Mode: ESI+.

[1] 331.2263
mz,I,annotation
85.0285,13,C4H5O2+
109.1012,15,C8H13+
161.0960,8,C11H13O+
169.1215,8,C10H17O2+
182.1173,11,
253.1945,22,C19H25+
271.2044,47,C19H27O+
308.8991,26,
313.2154,30,C21H29O2+
331.2279,100,C21H31O3+ (precursor)
Interpretation: Composition C21H31O3+; not identified further. Confidence 0.98. tR 4.6 min.
Ranked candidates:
COC(=O)C1(C)CCCC2(C)C1CCC13C=CC1C1(CCC23)CO1 as [M+H]+: 0.10
COC(=O)C1(C)CCCC2(C)C3=CCC4CC3(CCC12)CC4(O)CO as [M+H-H2O]+: 0.05
none of these: 0.85

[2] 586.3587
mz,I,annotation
81.0700,5,C6H9+
135.1166,5,C10H15+
141.0183,12,C6H5O4+
161.1325,7,C12H17+
181.1226,4,C11H17O2+
201.1636,6,C15H21+
215.1799,6,C16H23+
339.2677,7,
357.2788,100,C24H37O2+
358.2816,11,
Interpretation: C30H52NO10+; most likely C30H48O10 as [M+NH4]+. No structure assigned. Likely class: Steroids and steroid derivatives. Confidence 0.99. tR 6.0 min.
Ranked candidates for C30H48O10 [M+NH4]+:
CC(CCC(=O)O)C1CCC2C3C(O)CC4CC(OC5OC(C(=O)O)C(O)C(O)C5O)CCC4(C)C3CCC12C: 0.14
chenodeoxycholoyl-24-O-(beta-glucuronate), CC(CCC(=O)OC1OC(C(=O)O)C(O)C(O)C1O)C1CCC2C3C(O)CC4CC(O)CCC4(C)C3CCC12C: 0.11
hyodeoxycholate 6-O-(beta-glucuronate), CC(CCC(=O)O)C1CCC2C3CC(OC4OC(C(=O)O)C(O)C(O)C4O)C4CC(O)CCC4(C)C3CCC12C: 0.06
deoxycholic acid 3-glucuronide, CC(CCC(=O)O)C1CCC2C3CCC4CC(OC5OC(C(=O)O)C(O)C(O)C5O)CCC4(C)C3CC(O)C12C: 0.05
none of these: 0.64

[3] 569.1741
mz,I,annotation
106.0652,8,C7H8N+
124.0870,10,C6H10N3+
141.8146,7,
151.8840,7,
204.0438,18,
213.1131,11,
275.8789,8,
291.0905,94,
351.8850,8,
398.1283,100,C19H20N5O3S+
Interpretation: C25H29N8O4S2+; most likely C25H28N8O4S2 as [M+H]+. No structure assigned. Likely class: Benzene and substituted derivatives. Confidence 0.91. tR 4.8 min.
Ranked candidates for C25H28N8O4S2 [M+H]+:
Cc1cc(C)nc(NS(=O)(=O)c2ccc(NCNc3ccc(S(=O)(=O)Nc4nc(C)cc(C)n4)cc3)cc2)n1 (in silico): 0.19
Cc1cc(NS(=O)(=O)c2ccc(NCNc3ccc(S(=O)(=O)Nc4cc(C)nc(C)n4)cc3)cc2)nc(C)n1 (in silico): 0.03
none of these: 0.78

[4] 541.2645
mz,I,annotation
132.1650,6,
147.1170,7,C11H15+
149.1325,10,C11H17+
299.2001,10,C20H27O2+
311.2008,26,C21H27O2+
329.2112,95,C21H29O3+
347.2227,100,C21H31O4+
Interpretation: C27H41O11+; most likely C27H40O11 as [M+H]+. No structure assigned. Likely class: Steroids and steroid derivatives. Confidence 0.96. tR 4.8 min.
Ranked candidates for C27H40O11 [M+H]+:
CC12CCC(OC3OC(C(=O)O)C(O)C(O)C3O)CC1CCC1C2C(=O)CC2(C)C1CCC2(O)C(=O)CO: 0.44
CC12CCC(O)CC1CCC1C2C(=O)CC2(C)C1CCC2(O)C(=O)COC1OC(C(=O)O)C(O)C(O)C1O: 0.16
none of these: 0.40

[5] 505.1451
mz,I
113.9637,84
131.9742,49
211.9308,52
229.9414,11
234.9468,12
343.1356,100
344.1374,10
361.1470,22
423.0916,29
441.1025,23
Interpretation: Unassigned. tR 5.3 min.

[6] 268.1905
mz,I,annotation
119.0854,4,C9H11+
159.1169,71,C12H15+
191.1068,39,C12H15O2+
233.1538,100,C15H21O2+
234.1567,13,
Interpretation: C15H26NO3+; most likely C15H22O3 as [M+NH4]+. No structure assigned. Confidence 0.99. tR 6.0 min.
Ranked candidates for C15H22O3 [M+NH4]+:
CCOC(=O)C(C)c1ccc(CC(C)(C)O)cc1 (in silico): 0.14
CCOC(=O)C(C)c1ccc(C(O)C(C)C)cc1 (in silico): 0.03
none of these: 0.83

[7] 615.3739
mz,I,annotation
95.0857,12,C7H11+
129.0908,21,C7H13O2+
145.1010,12,C11H13+
147.1167,15,C11H15+
253.1952,17,C19H25+
349.2889,20,
367.2982,20,
385.3098,100,C26H41O2+
386.3151,13,
403.3212,29,C26H43O3+
Interpretation: C32H55O11+; most likely C32H54O11 as [M+H]+. No structure assigned. Likely class: Steroids and steroid derivatives. Confidence 0.90. tR 5.5 min.

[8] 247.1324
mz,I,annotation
109.0649,5,C7H9O+
124.0868,16,
138.1273,4,
151.0754,100,C9H11O2+
203.1067,43,C13H15O2+
205.1219,4,C13H17O2+
224.9270,18,
228.1870,10,
229.1228,41,C15H17O2+
247.1321,33,C15H19O3+ (precursor)
Interpretation: Composition C15H19O3+; not identified further. Likely class: Benzopyrans. Confidence 1.00. tR 5.3 min.

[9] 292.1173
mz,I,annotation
105.0334,100,C7H5O+
134.0600,4,C8H8NO+
152.0707,36,C8H10NO2+
170.0816,48,C8H12NO3+
292.1173,39,C15H18NO5+ (precursor)
Interpretation: Composition C15H18NO5+; not identified further. Likely class: Benzene and substituted derivatives. Confidence 1.00. tR 4.0 min.

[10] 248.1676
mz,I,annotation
61.0111,28,C2H5S+
69.0702,26,C5H9+
95.0856,15,C7H11+
97.0648,16,C6H9O+
107.0856,13,C8H11+
111.1169,11,C8H15+
135.1167,64,C10H15+
153.1274,85,C10H17O+
171.1376,20,C10H19O2+
231.1412,100,C12H23O2S+
Interpretation: Composition C12H26NO2S+; not identified further. Confidence 0.98. tR 5.2 min.

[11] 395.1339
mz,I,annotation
141.0179,18,C6H5O4+
145.1010,21,C11H13+
173.0958,23,C12H13O+
191.1065,100,C12H15O2+
219.1011,12,C13H15O3+
Interpretation: Composition C19H23O9+; not identified further. Confidence 0.92. tR 4.3 min.

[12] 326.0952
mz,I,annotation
191.8028,4,
195.0918,8,C13H11N2+
207.0918,42,C14H11N2+
221.1068,9,C15H13N2+
235.0863,55,C15H11N2O+
250.1345,5,C16H16N3+
278.1281,29,C17H16N3O+
283.0532,77,C15H11N2O2S+
298.1001,14,C16H16N3OS+
326.0956,100,C17H16N3O2S+ (precursor)
Interpretation: Tentative composition C17H16N3O2S+. Confidence 0.80. tR 4.6 min.

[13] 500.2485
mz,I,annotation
73.0734,5,
141.0184,9,C6H5O4+
151.0753,100,C9H11O2+
163.0751,10,C10H11O2+
175.0754,10,C11H11O2+
191.1064,38,C12H15O2+
289.1790,63,C18H25O3+
307.1890,7,
471.6776,6,
490.9933,5,
Interpretation: C24H38NO10+; most likely C24H34O10 as [M+NH4]+. No structure assigned. Confidence 0.95. tR 5.3 min.

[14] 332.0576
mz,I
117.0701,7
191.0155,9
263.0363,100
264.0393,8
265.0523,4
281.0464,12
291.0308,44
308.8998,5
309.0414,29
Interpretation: Unknown. tR 4.9 min.

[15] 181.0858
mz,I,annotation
56.9652,11,
71.0494,8,C4H7O+
111.9683,12,
129.9789,7,
137.0359,17,
139.0390,20,C7H7O3+
145.0517,9,
153.0546,14,C8H9O3+
163.0753,23,C10H11O2+
181.0859,100,C10H13O3+ (precursor)
Interpretation: Composition C10H13O3+; not identified further. Confidence 1.00. tR 5.4 min.
Ranked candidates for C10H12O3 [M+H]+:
1-(2,4-Dihydroxyphenyl)-1-butanone, CCCC(=O)c1ccc(O)cc1O: 0.18
none of these: 0.82

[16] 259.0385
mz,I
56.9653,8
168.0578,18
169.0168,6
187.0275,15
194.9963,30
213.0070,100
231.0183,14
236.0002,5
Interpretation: No confident match or formula. tR 4.0 min.

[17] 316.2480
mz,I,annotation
60.0810,4,C3H10N+
85.0284,100,C4H5O2+
155.1431,4,C10H19O+
158.1541,38,C9H20NO+
257.1742,11,C14H25O4+
316.2480,51,C17H34NO4+ (precursor)
Interpretation: CAR 10:0, C17H33NO4, [M+H]+; acylcarnitine by its class-specific fragments. tR 5.6 min.

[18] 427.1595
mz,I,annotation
141.0182,16,C6H5O4+
153.0546,4,C8H9O3+
209.1172,100,C12H17O3+
210.1206,5,
251.1274,5,C14H19O4+
367.1387,14,C18H23O8+
Interpretation: Composition C20H27O10+; not identified further. Confidence 0.98. tR 5.5 min.

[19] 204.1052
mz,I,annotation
81.0699,39,C6H9+
100.1120,88,C6H14N+
128.9506,22,
139.9820,33,
146.9610,17,
158.1000,31,C8H16NS+
163.9403,38,
181.9512,23,
187.0788,100,C9H15O2S+
204.1053,62,C9H18NO2S+ (precursor)
Interpretation: C9H18NO2S+; most likely C9H17NO2S as [M+H]+. No structure assigned. Likely class: Carboxylic acids and derivatives. Confidence 0.99. tR 3.8 min.
Ranked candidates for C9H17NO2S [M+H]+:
2-pentyl-1,3-thiazolidine-4-carboxylic acid, CCCCCC1NC(C(=O)O)CS1: 0.22
2-pentan-2-yl-1,3-thiazolidine-4-carboxylic acid, CCCC(C)C1NC(C(=O)O)CS1: 0.22
CC(C)CCC1NC(C(=O)O)CS1 (in silico): 0.03
none of these: 0.53

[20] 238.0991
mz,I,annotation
71.0732,4,
72.0810,6,C4H10N+
131.0729,9,C9H9N+•
134.9040,5,
139.0308,15,C8H8Cl+
166.0417,12,C9H9ClN+
167.0257,3,C9H8ClO+
167.0497,17,C9H10ClN+•
214.9147,5,
238.0993,100,C13H17ClNO+ (precursor)
Interpretation: Composition C13H17ClNO+; not identified further. Likely class: Oxazinanes. Confidence 1.00. tR 3.8 min.

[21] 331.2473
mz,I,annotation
71.0858,23,C5H11+
81.0700,27,C6H9+
85.1013,27,C6H13+
95.0856,32,C7H11+
113.0962,40,C7H13O+
121.1011,34,C9H13+
139.1117,25,C9H15O+
277.2159,50,C18H29O2+
295.2263,100,C18H31O3+
308.9005,23,
Interpretation: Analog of FA 18:1;O2; mass difference +15.9949, +O. So [M+H]+ of C18H34O5. The link is tentative. tR 5.7 min.

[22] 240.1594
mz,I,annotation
107.0490,4,C7H7O+
159.1169,34,C12H15+
163.0754,57,C10H11O2+
177.0918,6,C11H13O2+
205.1225,100,C13H17O2+
206.1259,8,
216.9152,5,
222.1491,6,C13H20NO2+
240.1595,6,C13H22NO3+ (precursor)
Interpretation: Composition C13H22NO3+; not identified further. Likely class: Phenylpropanoic acids. Confidence 1.00. tR 4.7 min.

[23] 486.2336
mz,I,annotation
90.9764,9,
137.0601,14,C8H9O2+
141.0189,14,C6H5O4+
163.0755,11,C10H11O2+
177.0913,100,C11H13O2+
257.1540,15,C17H21O2+
275.1639,71,C17H23O3+
293.1733,13,
Interpretation: C23H36NO10+; most likely C23H32O10 as [M+NH4]+. No structure assigned. Confidence 0.94. tR 5.1 min.

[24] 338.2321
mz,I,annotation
60.0812,14,C3H10N+
81.0700,6,C6H9+
85.0285,100,C4H5O2+
93.0700,26,C7H9+
95.0856,4,C7H11+
107.0854,6,C8H11+
135.1166,35,C10H15+
159.1168,12,C12H15+
315.8852,5,
338.2324,83,C19H32NO4+ (precursor)
Interpretation: Composition C19H32NO4+; not identified further. Confidence 1.00. tR 5.5 min.

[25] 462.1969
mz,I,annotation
209.1173,100,C12H17O3+
210.1199,6,
251.1279,63,C14H19O4+
252.1305,6,
269.1379,16,C14H21O5+
367.1395,12,C18H23O8+
409.1510,6,C20H25O9+
Interpretation: C20H32NO11+; most likely C20H28O11 as [M+NH4]+. No structure assigned. Confidence 0.98. tR 5.5 min.

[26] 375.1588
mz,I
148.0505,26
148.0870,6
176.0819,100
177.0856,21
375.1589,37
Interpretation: Not annotated. tR 4.5 min.

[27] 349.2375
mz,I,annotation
149.1327,10,C11H17+
161.0956,9,C11H13O+
175.1119,13,C12H15O+
253.1954,16,C19H25+
271.2050,51,C19H27O+
283.2038,9,
297.7560,8,
313.2151,28,C21H29O2+
331.2272,100,C21H31O3+
349.2388,30,C21H33O4+ (precursor)
Interpretation: C21H33O4+; most likely C21H32O4 as [M+H]+. No structure assigned. Likely class: Steroids and steroid derivatives. Confidence 0.80. tR 4.6 min.
Ranked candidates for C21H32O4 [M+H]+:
Alfadolone, CC12CC(=O)C3C(CCC4CC(O)CCC43C)C1CCC2C(=O)CO: 0.30
CC(=O)C1(O)CCC2C3CCC4CC(O)CCC4(C)C3C(=O)CC21C: 0.19
CC12CCC3C(CCC4=CC(=O)CC(O)C43C)C1CCC2C(O)CO: 0.05
CC(=O)C1CCC2C3CCC4CC(O)C(O)CC4(C)C3C(=O)CC12C: 0.03
none of these: 0.43

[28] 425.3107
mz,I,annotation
55.9069,4,
57.0340,23,C3H5O+
59.0496,100,C3H7O+
74.9812,5,
95.1293,6,
112.8568,5,
117.0911,33,C6H13O2+
293.6987,6,
339.2371,5,C16H35O7+
343.1053,6,
Interpretation: PPG (7), CC(O)COC(C)COC(C)COC(C)COC(C)COC(C)COC(C)CO; C21H44O8, [M+H]+. No standard was run. Likely class: Organooxygen compounds. Confidence 0.94. tR 5.2 min.
Ranked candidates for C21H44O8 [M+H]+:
PPG (7), CC(O)COC(C)COC(C)COC(C)COC(C)COC(C)COC(C)CO: 0.94
none of these: 0.06

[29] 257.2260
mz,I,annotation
83.0856,10,C6H11+
95.0855,16,C7H11+
109.1011,13,C8H13+
121.1009,15,C9H13+
135.1167,11,C10H15+
147.1166,26,C11H15+
149.1326,11,C11H17+
161.1324,28,C12H17+
175.1482,19,C13H19+
257.2261,100,C19H29+ (precursor)
Interpretation: Composition C19H29+; not identified further. Likely class: Steroids and steroid derivatives. Confidence 1.00. tR 5.5 min.
Ranked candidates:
Androstane-3,17-diol, CC12CCC3C(CCC4CC(O)CCC43C)C1CCC2O as [M+H-2H2O]+: 0.17
CC12CCCC1C1CC=C3CC(O)CCC3(C)C1CC2 as [M+H-H2O]+: 0.09
CC12CCCC=C1CCC1C2CCC2(C)C(O)CCC12 as [M+H-H2O]+: 0.09
none of these: 0.65

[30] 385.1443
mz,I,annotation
124.0868,17,C6H10N3+
198.1025,100,
199.1091,10,
200.1182,71,C12H14N3+
204.0437,44,
214.0976,65,C12H12N3O+
262.0636,16,C12H12N3O2S+
385.1452,79,C18H21N6O2S+ (precursor)
Interpretation: C18H21N6O2S+; most likely C18H20N6O2S as [M+H]+. No structure assigned. Likely class: Benzene and substituted derivatives. Confidence 0.99. tR 5.1 min.
Ranked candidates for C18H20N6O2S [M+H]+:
Cc1cc(C)nc(Nc2ccc(S(=O)(=O)Nc3nc(C)cc(C)n3)cc2)n1 (in silico): 0.23
none of these: 0.77

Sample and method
Organism or sample type: Homo sapiens
Mass spectrometer: Q Exactive
Study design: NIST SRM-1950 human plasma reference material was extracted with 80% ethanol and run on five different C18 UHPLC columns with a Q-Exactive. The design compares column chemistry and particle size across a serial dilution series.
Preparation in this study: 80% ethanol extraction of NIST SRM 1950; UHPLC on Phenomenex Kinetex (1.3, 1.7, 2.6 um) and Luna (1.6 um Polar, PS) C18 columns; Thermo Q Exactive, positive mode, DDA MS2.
Method: Kinetex 1.7 um C18
Dose: dilution factor 1
Extract: 80% ethanol
Material: serum (NIST SRM 1950)
Title: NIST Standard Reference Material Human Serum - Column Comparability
